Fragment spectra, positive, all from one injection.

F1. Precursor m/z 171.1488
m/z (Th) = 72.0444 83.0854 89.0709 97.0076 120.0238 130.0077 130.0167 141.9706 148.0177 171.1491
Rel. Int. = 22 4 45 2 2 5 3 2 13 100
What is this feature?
Ion C9H19N2O+, likely [M+H]+ of C9H18N2O; structure open. Retention time: 1.2 min.
Structure candidates for C9H18N2O [M+H]+, most likely first: 3-Cyclohexyl-1,1-dimethylurea, CN(C)C(=O)NC1CCCCC1: 0.25; something else: 0.75
Peak formulas, by exact mass: m/z 171.1491 precursor; m/z 89.0709 C3H9N2O+ loss of C6H10; m/z 83.0854 C6H11+ loss of C3H8N2O; m/z 72.0444 C3H6NO+ loss of C6H13N

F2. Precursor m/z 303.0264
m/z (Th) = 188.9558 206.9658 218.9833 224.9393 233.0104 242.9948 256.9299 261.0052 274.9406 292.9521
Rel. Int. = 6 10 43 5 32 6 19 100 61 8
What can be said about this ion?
No confident match or formula. Retention time: 1.2 min.

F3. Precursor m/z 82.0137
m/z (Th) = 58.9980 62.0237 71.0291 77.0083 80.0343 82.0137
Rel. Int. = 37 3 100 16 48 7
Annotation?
Unassigned. Retention time: 1.2 min.

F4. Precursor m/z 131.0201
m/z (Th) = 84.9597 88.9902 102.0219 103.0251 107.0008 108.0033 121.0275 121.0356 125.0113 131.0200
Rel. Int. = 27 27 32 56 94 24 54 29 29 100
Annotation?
No annotation. Retention time: 1.3 min.

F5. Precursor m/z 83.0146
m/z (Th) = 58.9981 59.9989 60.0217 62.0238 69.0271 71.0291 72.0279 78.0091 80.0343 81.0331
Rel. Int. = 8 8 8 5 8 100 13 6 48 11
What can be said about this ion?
No confident match or formula. Retention time: 1.3 min.

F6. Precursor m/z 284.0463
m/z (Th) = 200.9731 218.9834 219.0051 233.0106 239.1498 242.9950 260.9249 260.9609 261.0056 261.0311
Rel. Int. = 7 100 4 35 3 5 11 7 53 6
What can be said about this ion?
No confident match or formula. Retention time: 1.3 min.

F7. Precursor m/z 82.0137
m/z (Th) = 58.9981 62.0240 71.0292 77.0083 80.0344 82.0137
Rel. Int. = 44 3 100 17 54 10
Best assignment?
No annotation. Retention time: 1.3 min.

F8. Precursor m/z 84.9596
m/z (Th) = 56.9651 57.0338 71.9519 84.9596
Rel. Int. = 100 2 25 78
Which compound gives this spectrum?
Unknown. Retention time: 1.4 min.

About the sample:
Organism or sample type: Homo sapiens
Treatment: omnivore diet
Extract: wet
Material: stool
Method: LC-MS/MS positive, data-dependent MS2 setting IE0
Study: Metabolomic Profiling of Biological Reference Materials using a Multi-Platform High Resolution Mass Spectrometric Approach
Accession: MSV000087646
